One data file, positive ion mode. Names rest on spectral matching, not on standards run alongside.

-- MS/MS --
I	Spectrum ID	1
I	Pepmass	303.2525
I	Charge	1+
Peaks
(75.0449 8) C3H7O2+,
(81.0717 5) C6H9+,
(85.0682 6),
(85.1013 4) C6H13+,
(93.0747 9),
(95.0863 19) C7H11+,
(97.0975 4),
(98.1173 6),
(104.0675 5),
(109.1016 19) C8H13+,
(111.1168 12) C8H15+,
(121.0991 6),
(123.1200 8),
(124.1201 13),
(137.1317 8) C10H17+,
(138.1398 5),
(149.0922 6),
(149.1311 8),
(183.0493 6),
(193.1984 8),
(211.2068 69) C14H27O+ loss of C3H8O3,
(211.2708 4),
(212.2086 8),
(221.2182 6),
(229.2124 5),
(230.2236 7),
(248.2553 5),
(263.0764 5),
(267.2467 4),
(267.2890 7),
(282.7234 4),
(285.1764 4),
(285.2417 100) C17H33O3+ loss of H2O,
(286.1997 4),
(286.2490 8),
(287.2527 8)
ID: [M+H]+ of C17H34O4. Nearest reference: MG 14:0; the fit is partial. Class: monoacylglycerol. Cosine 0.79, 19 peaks. Eluted at 6.5 min.

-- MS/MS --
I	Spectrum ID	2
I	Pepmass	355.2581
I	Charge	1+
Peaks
(83.0581 13),
(95.0876 14),
(102.0400 9),
(107.0866 16) C8H11+,
(109.1035 29),
(121.1036 9),
(123.1172 14) C9H15+,
(129.0484 15),
(129.0675 42) C5H9N2O2+,
(130.0521 100),
(131.0546 12),
(147.0756 52) C5H11N2O3+,
(148.0784 25),
(159.1132 9) C7H15N2O2+,
(167.0575 9),
(178.0192 9),
(181.1201 12) C6H17N2O4+,
(183.0792 13) C13H11O+,
(191.1750 9) C9H23N2O2+,
(209.1843 22),
(273.2182 12),
(277.2224 12),
(292.2318 16),
(295.2045 13) C16H27N2O3+ loss of C3H8O,
(297.0928 8),
(309.2527 10) C18H33N2O2+ loss of CH2O2,
(311.1538 14),
(337.2491 13) C19H33N2O3+ loss of H2O,
(338.2304 24) C19H32NO4+ loss of NH3,
(339.1865 10),
(339.2305 10) C18H31N2O4+ loss of CH4,
(346.1501 12),
(353.1134 10),
(353.1616 13),
(353.1995 9),
(355.2609 68) C19H35N2O4+ (precursor)
ID: Ion formula C19H35N2O4+; adduct and structure open. Eluted at 5.3 min.

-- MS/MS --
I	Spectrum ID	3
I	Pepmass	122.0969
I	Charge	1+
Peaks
(82.0231 25),
(84.9379 20),
(105.0001 23),
(105.0700 100) C8H9+ loss of NH3,
(106.0229 22),
(106.0760 42),
(122.0967 64) C8H12N+ (precursor)
ID: Ion formula C8H12N+; adduct and structure open. Eluted at 0.9 min.

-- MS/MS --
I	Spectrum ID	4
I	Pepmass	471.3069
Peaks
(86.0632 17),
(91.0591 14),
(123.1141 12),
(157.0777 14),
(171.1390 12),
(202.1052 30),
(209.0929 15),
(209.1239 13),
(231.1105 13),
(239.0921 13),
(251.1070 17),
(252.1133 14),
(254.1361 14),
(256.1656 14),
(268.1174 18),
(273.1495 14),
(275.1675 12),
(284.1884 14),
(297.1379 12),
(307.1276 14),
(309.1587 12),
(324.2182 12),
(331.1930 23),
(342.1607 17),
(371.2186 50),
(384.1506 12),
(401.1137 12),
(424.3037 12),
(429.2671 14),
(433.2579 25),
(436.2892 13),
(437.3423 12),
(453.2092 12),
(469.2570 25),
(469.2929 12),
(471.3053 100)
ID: No confident match or formula. Eluted at 4.0 min.

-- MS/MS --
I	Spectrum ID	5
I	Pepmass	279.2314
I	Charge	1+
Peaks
(81.0709 10) C6H9+,
(93.9703 5),
(95.0854 43) C7H11+,
(105.0715 5) C8H9+,
(107.0830 5),
(109.0992 12),
(121.0979 5),
(123.0817 7) C8H11O+,
(123.1163 20) C9H15+,
(135.1138 6),
(137.1326 9) C10H17+,
(138.1323 5),
(147.1202 7),
(149.0946 9) C10H13O+,
(149.1165 5),
(150.0981 5),
(151.1463 6),
(154.0989 5),
(159.1155 7),
(163.1489 8) C12H19+,
(163.1729 5),
(165.1554 5),
(173.1441 5),
(177.1682 5),
(181.1219 5) C11H17O2+ loss of C7H14,
(187.1543 5),
(191.1913 5),
(195.1309 7),
(205.1591 5) C14H21O+ loss of C4H10O,
(209.1559 6) C13H21O2+ loss of C5H10,
(223.1466 6),
(223.1680 7) C14H23O2+ loss of C4H8,
(243.2137 7) C18H27+ loss of 2 H2O,
(244.2113 5),
(261.2234 6) C18H29O+ loss of H2O,
(279.2306 100) C18H31O2+ (precursor)
ID: Ion formula C18H31O2+; adduct and structure open. Eluted at 5.9 min.

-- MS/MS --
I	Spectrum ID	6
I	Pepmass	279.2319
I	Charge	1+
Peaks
(81.0719 9),
(83.0853 9) C6H11+,
(91.0536 11) C7H7+,
(93.0697 11) C7H9+,
(95.0488 9) C6H7O+,
(95.0857 14) C7H11+,
(97.1022 17) C7H13+,
(107.0870 36) C8H11+,
(109.0969 9),
(113.0608 14) C6H9O2+,
(117.0746 10),
(121.1010 15) C9H13+,
(122.0721 10),
(125.1291 10),
(131.0865 9) C10H11+,
(135.0794 30) C9H11O+,
(137.0984 13),
(139.0756 9) C8H11O2+,
(149.0217 13),
(149.0966 17) C10H13O+,
(150.0985 14),
(153.0907 23) C9H13O2+,
(155.1095 9),
(163.1083 17),
(167.0344 10),
(167.1123 13),
(167.1451 9) C11H19O+,
(181.1248 15),
(182.1293 10),
(205.0839 14),
(209.1563 9),
(219.2108 26) C16H27+ loss of C2H4O2,
(243.2102 37) C18H27+ loss of 2 H2O,
(244.2129 11),
(261.2225 34) C18H29O+ loss of H2O,
(279.2310 100) C18H31O2+ (precursor)
ID: Ion formula C18H31O2+; adduct and structure open. Eluted at 6.3 min.

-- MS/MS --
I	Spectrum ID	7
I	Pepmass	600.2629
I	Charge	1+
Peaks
(135.0447 5) C8H7O2+,
(157.0751 6),
(167.0718 6) C9H11O3+,
(181.0506 5) C9H9O4+,
(187.0725 5),
(192.1043 5) C11H14NO2+,
(204.0786 7),
(215.0685 5) C13H11O3+,
(217.0826 6),
(219.0998 6) C13H15O3+,
(221.1108 5),
(230.1546 6) C15H20NO+,
(233.1222 11),
(249.0808 5),
(249.1122 100) C14H17O4+,
(250.0822 7),
(250.1160 26),
(251.1254 9) C14H19O4+,
(258.1454 7),
(267.0763 6),
(267.1254 34),
(267.1697 5),
(268.1261 5),
(268.1563 6) C14H22NO4+,
(284.9820 5),
(295.1671 5) C20H23O2+,
(314.0695 5),
(322.1820 5) C21H24NO2+,
(338.1679 6),
(341.1812 5) C14H29O9+,
(345.2728 5),
(369.2239 5),
(469.1951 6) C19H33O13+,
(496.6894 6),
(498.1417 5),
(530.2498 5)
ID: Ion formula C28H42NO13+; adduct and structure open. Eluted at 2.7 min.

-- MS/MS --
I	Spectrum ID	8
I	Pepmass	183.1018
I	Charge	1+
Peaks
(81.0700 3) C6H9+,
(85.0481 3),
(93.0664 5),
(95.0848 16) C7H11+ loss of C3H4O3,
(97.0564 4),
(97.0693 3),
(99.0434 10) C5H7O2+ loss of C5H8O,
(100.0482 5),
(109.0649 4) C7H9O+ loss of C3H6O2,
(109.1009 6) C8H13+ loss of C2H2O3,
(110.0300 3),
(113.0713 3),
(119.0893 3),
(121.0642 3) C8H9O+ loss of C2H6O2,
(123.0843 6),
(124.8379 3),
(125.0293 3),
(125.0590 21) C7H9O2+ loss of C3H6O,
(125.1162 4),
(127.0953 4),
(134.9427 3),
(137.0954 20) C9H13O+ loss of CH2O2,
(138.1096 3),
(141.0931 4),
(147.0781 3),
(149.0948 3),
(155.1079 19) C9H15O2+ loss of CO,
(156.1112 3),
(159.9688 8),
(160.0566 4),
(165.0917 33) C10H13O2+ loss of H2O,
(166.0944 7),
(167.1036 6),
(167.1399 4),
(175.0320 4),
(183.1018 100) C10H15O3+ (precursor)
ID: Ion C10H15O3+, likely [M+H]+ of C10H14O3; structure open. Eluted at 2.0 min.

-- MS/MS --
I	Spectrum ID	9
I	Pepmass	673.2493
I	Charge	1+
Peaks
(125.0627 13),
(133.0685 7),
(137.0616 9) C8H9O2+,
(151.0403 77) C8H7O3+,
(152.0418 7),
(167.0756 11),
(169.0273 7),
(169.0506 10) C8H9O4+,
(181.0503 100) C9H9O4+,
(182.0314 7),
(182.0536 21),
(184.0695 11),
(189.0936 8),
(197.0123 8),
(199.0612 14) C9H11O5+,
(265.0671 7),
(277.0533 7) C10H13O9+,
(281.1188 7) C18H17O3+,
(295.0835 8) C14H15O7+,
(313.0920 53) C14H17O8+,
(313.1418 9) C19H21O4+,
(314.0960 13),
(325.0896 23),
(325.1682 8) C17H25O6+,
(327.1564 7) C20H23O4+,
(330.1843 7),
(332.1594 8),
(333.1619 9) C26H21+,
(343.1028 28) C15H19O9+,
(344.1075 10),
(345.1690 8) C20H25O5+,
(357.1139 9) C23H17O4+,
(358.1496 10),
(447.1497 7) C19H27O12+,
(484.2257 7),
(511.1956 7) C28H31O9+
ID: Ion C34H41O14+, likely [M+H]+ of C34H40O14; structure open. Class: Tannins. Eluted at 3.5 min.
Ranked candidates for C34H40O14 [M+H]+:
  COc1cc(C(=O)OCC2OC(OCC3c4cc(CCCO)cc(OC)c4OC3c3ccc(O)c(OC)c3)C(O)C(O)C2O)ccc1O (in silico) 0.10
  COc1cc(OC2OC(COC(=O)c3ccc(O)c(OC)c3)C(O)C(O)C2O)cc(C2Oc3c(OC)cc(CCCO)cc3C2CO)c1 0.06
  Saccharumoside A, COc1cc(C(=O)OCC2OC(Oc3ccc(C4Oc5c(OC)cc(CCCO)cc5C4CO)cc3OC)C(O)C(O)C2O)ccc1O 0.03
  other 0.81

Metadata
Species: Homo sapiens
Instrument: maXis
Preparation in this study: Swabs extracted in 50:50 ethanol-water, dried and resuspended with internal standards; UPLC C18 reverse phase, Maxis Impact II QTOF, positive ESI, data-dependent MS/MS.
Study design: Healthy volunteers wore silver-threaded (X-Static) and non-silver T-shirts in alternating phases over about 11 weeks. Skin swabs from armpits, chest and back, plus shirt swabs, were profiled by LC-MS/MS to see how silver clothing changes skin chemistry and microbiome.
This injection: material: skin swab, chest; time: Week 9; clinical group: healthy; method: reverse phase C18, positive ESI, Maxis Impact II
Title: Lululemon clothes study
Tags: clothes, beauty
